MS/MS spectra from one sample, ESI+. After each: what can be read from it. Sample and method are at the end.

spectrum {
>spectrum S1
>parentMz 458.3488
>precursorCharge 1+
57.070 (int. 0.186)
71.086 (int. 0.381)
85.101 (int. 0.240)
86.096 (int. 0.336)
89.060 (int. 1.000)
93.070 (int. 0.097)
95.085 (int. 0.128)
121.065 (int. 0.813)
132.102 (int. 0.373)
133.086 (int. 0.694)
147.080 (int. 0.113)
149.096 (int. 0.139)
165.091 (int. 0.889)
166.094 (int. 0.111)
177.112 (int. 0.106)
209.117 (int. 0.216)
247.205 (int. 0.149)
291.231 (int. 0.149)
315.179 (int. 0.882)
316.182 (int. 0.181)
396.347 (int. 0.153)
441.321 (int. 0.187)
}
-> The ion is C25H48NO6+. Likely class: Benzene and substituted derivatives. (p = 1.00). Elutes at 5.5 min.
Peak formulas, by exact mass: 57.070 C4H9+ | 71.086 C5H11+ | 85.101 C6H13+ | 93.070 C7H9+ | 95.085 C7H11+ | 121.065 C8H9O+ | 147.080 C10H11O+ | 149.096 C10H13O+ | 165.091 C10H13O2+ | 209.117 C12H17O3+ | 247.205 C17H27O+ | 315.179 C16H27O6+ | 396.347 C24H46NO3+ (loss of CH2O3) | 441.321 C25H45O6+ (loss of NH3)

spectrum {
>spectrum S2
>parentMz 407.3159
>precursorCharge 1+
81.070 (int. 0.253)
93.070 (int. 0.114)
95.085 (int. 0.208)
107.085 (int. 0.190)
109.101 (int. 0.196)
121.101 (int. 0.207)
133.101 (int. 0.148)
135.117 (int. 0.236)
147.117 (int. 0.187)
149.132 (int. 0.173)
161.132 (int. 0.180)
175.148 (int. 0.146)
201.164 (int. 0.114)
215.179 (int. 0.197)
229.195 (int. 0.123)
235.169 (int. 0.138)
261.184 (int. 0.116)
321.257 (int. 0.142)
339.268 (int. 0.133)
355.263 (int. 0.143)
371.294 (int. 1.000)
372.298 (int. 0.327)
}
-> C25H42O4, seen as [M+H]+. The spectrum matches Methyl Deoxycholate, COC(=O)CCC(C)C1CCC2C3CCC4CC(O)CCC4(C)C3CC(O)C12C (MSI level 2). Compound class: Steroids and steroid derivatives. Elutes at 5.4 min.
Peak formulas, by exact mass: 81.070 C6H9+ | 93.070 C7H9+ | 95.085 C7H11+ | 107.085 C8H11+ | 109.101 C8H13+ | 121.101 C9H13+ | 133.101 C10H13+ | 135.117 C10H15+ | 147.117 C11H15+ | 149.132 C11H17+ | 161.132 C12H17+ | 175.148 C13H19+ | 201.164 C15H21+ | 215.179 C16H23+ | 229.195 C17H25+ | 235.169 C15H23O2+ | 261.184 C17H25O2+ | 321.257 C24H33+ (loss of CH10O4) | 339.268 C24H35O+ (loss of CH8O3) | 371.294 C25H39O2+ (loss of 2 H2O)

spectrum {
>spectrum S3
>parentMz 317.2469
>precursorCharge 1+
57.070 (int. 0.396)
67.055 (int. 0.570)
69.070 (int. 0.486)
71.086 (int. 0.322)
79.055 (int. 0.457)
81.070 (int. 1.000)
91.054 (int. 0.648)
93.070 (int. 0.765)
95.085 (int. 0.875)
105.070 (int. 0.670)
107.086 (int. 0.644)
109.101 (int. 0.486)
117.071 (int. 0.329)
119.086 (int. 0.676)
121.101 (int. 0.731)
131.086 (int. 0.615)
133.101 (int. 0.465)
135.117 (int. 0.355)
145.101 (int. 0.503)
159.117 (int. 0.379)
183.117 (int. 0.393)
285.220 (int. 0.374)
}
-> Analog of 6-pentadeca-1,3,6,9-tetraenyloxan-2-one (CCCCCC=CCC=CCC=CC=CC1CCCC(=O)O1); mass difference +14.0157, +CH2. Likely C21H32O2, observed as [M+H]+. Likely change: one more CH2 (methylated form or homolog). The scaffold is a hypothesis. Elutes at 5.6 min.
Peak formulas, by exact mass: 57.070 C4H9+ | 67.055 C5H7+ | 69.070 C5H9+ | 71.086 C5H11+ | 79.055 C6H7+ | 81.070 C6H9+ | 91.054 C7H7+ | 93.070 C7H9+ | 95.085 C7H11+ | 105.070 C8H9+ | 107.086 C8H11+ | 109.101 C8H13+ | 119.086 C9H11+ | 121.101 C9H13+ | 131.086 C10H11+ | 133.101 C10H13+ | 135.117 C10H15+ | 145.101 C11H13+ | 159.117 C12H15+ | 285.220 C20H29O+ (loss of CH4O)

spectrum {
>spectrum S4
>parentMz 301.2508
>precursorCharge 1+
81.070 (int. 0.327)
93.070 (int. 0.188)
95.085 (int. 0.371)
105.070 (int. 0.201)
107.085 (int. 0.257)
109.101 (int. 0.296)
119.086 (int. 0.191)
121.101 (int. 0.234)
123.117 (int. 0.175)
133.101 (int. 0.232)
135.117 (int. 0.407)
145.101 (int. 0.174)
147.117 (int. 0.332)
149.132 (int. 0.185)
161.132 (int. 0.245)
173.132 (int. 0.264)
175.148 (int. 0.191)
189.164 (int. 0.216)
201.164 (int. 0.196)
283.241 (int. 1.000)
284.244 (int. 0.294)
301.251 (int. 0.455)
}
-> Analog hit: FA 20:3 | [M+H-H2O]+ | delta +12.0000 | +C. Ion formula C21H33O+. The scaffold is a hypothesis. Elutes at 5.4 min.
Peak formulas, by exact mass: 81.070 C6H9+ | 93.070 C7H9+ | 95.085 C7H11+ | 105.070 C8H9+ | 107.085 C8H11+ | 109.101 C8H13+ | 119.086 C9H11+ | 121.101 C9H13+ | 123.117 C9H15+ | 133.101 C10H13+ | 135.117 C10H15+ | 145.101 C11H13+ | 147.117 C11H15+ | 149.132 C11H17+ | 161.132 C12H17+ | 173.132 C13H17+ | 175.148 C13H19+ | 189.164 C14H21+ | 201.164 C15H21+ | 283.241 C21H31+ (loss of H2O) | 301.251 precursor

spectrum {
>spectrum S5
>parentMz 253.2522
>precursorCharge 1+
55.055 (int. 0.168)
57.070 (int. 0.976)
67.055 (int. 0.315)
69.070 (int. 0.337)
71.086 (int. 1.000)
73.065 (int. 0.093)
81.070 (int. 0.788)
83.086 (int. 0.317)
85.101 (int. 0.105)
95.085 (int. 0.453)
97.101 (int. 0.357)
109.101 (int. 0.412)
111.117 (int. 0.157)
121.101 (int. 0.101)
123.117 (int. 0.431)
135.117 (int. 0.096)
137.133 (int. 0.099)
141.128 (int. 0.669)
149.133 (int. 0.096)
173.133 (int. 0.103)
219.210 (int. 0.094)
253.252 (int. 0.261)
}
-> The ion is C17H33O+. Likely class: Fatty Acyls. (p = 1.00). Elutes at 5.5 min.
Peak formulas, by exact mass: 55.055 C4H7+ | 57.070 C4H9+ | 67.055 C5H7+ | 69.070 C5H9+ | 71.086 C5H11+ | 73.065 C4H9O+ | 81.070 C6H9+ | 83.086 C6H11+ | 85.101 C6H13+ | 95.085 C7H11+ | 97.101 C7H13+ | 109.101 C8H13+ | 111.117 C8H15+ | 121.101 C9H13+ | 123.117 C9H15+ | 135.117 C10H15+ | 137.133 C10H17+ | 141.128 C9H17O+ | 219.210 C16H27+ (loss of CH6O) | 253.252 precursor

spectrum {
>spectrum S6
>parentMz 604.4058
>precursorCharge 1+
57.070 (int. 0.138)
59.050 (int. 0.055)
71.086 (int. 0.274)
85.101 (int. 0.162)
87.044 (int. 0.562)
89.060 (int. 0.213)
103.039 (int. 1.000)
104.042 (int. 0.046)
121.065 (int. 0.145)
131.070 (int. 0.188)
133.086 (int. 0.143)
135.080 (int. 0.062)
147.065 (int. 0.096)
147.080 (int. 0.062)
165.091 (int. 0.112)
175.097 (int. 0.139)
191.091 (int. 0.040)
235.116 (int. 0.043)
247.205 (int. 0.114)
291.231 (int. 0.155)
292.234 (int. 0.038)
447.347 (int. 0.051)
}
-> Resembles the [M+NH4]+ spectrum of Nonoxynol-9 (CCCCCCCCCc1ccc(OCCOCCOCCOCCOCCOCCOCCOCCOCCO)cc1, m/z 634.4525); the precursor differs by -C2H6. That gives C31H54O10 ([M+NH4]+). The formula is firmer than the structure. Elutes at 5.4 min.
Peak formulas, by exact mass: 57.070 C4H9+ | 71.086 C5H11+ | 85.101 C6H13+ | 87.044 C4H7O2+ | 89.060 C4H9O2+ | 103.039 C4H7O3+ | 121.065 C8H9O+ | 131.070 C6H11O3+ | 133.086 C6H13O3+ | 135.080 C9H11O+ | 147.065 C6H11O4+ | 147.080 C10H11O+ | 165.091 C10H13O2+ | 175.097 C8H15O4+ | 191.091 C8H15O5+ | 247.205 C17H27O+ | 291.231 C19H31O2+

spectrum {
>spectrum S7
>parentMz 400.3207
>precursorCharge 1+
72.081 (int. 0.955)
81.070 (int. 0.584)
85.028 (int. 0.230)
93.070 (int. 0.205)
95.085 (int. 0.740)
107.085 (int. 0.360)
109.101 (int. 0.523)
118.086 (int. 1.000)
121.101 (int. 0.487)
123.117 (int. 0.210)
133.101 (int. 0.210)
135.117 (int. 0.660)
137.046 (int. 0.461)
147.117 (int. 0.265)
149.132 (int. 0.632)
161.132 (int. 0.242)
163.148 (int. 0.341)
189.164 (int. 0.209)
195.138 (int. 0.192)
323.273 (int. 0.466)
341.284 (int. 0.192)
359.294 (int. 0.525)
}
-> Tentative composition C26H42NO2+. (p = 0.58). Elutes at 5.4 min.
Peak formulas, by exact mass: 72.081 C4H10N+ | 81.070 C6H9+ | 85.028 C4H5O2+ | 93.070 C7H9+ | 95.085 C7H11+ | 107.085 C8H11+ | 109.101 C8H13+ | 118.086 C5H12NO2+ | 121.101 C9H13+ | 123.117 C9H15+ | 133.101 C10H13+ | 135.117 C10H15+ | 147.117 C11H15+ | 149.132 C11H17+ | 161.132 C12H17+ | 163.148 C12H19+ | 189.164 C14H21+ | 195.138 C12H19O2+ | 323.273 C24H35+ (loss of C2H7NO2) | 341.284 C24H37O+ (loss of C2H5NO) | 359.294 C24H39O2+ (loss of C2H3N)

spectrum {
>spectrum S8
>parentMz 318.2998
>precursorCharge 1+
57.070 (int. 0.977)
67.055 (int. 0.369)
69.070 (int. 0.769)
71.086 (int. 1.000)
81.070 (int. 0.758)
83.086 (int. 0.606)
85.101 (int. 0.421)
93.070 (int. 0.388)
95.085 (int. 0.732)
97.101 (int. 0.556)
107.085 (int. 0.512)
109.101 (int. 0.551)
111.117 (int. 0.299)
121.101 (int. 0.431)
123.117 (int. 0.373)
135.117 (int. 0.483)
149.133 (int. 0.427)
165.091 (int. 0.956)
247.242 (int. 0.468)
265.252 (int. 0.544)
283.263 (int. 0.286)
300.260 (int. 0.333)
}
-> Tentative composition C18H40NO3+. (p = 0.84). Elutes at 5.5 min.
Structure candidates for C18H36O3 [M+NH4]+, most likely first: 0.09 8-hydroxyoctadecanoic acid, CCCCCCCCCCC(O)CCCCCCC(=O)O | 0.07 7-hydroxyoctadecanoic acid, CCCCCCCCCCCC(O)CCCCCC(=O)O | 0.84 not listed
Peak formulas, by exact mass: 57.070 C4H9+ | 67.055 C5H7+ | 69.070 C5H9+ | 71.086 C5H11+ | 81.070 C6H9+ | 83.086 C6H11+ | 85.101 C6H13+ | 93.070 C7H9+ | 95.085 C7H11+ | 97.101 C7H13+ | 107.085 C8H11+ | 109.101 C8H13+ | 111.117 C8H15+ | 121.101 C9H13+ | 123.117 C9H15+ | 135.117 C10H15+ | 149.133 C11H17+ | 247.242 C18H31+ (loss of H9NO3) | 265.252 C18H33O+ (loss of 2 H2O + NH3) | 283.263 C18H35O2+ (loss of H2O + NH3)

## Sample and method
Organism: Mus musculus
Mass spectrometer: Q-Exactive
Preparation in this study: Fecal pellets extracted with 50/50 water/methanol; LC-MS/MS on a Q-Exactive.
Dose: 6 weeks
Extract: 50/50 water/methanol
Genotype: LDLR knockout
Latitude and longitude as deposited: 32.84 N, 117.26 W
Cage: 5
Material: feces
Setting: In chamber
Treatment: intermittent hypoxia (IHH)
Time: collection 3
Medium: high-fat diet
Study: Mouse Fecal Metabolites
Keywords: Mouse, Fecal, Feces
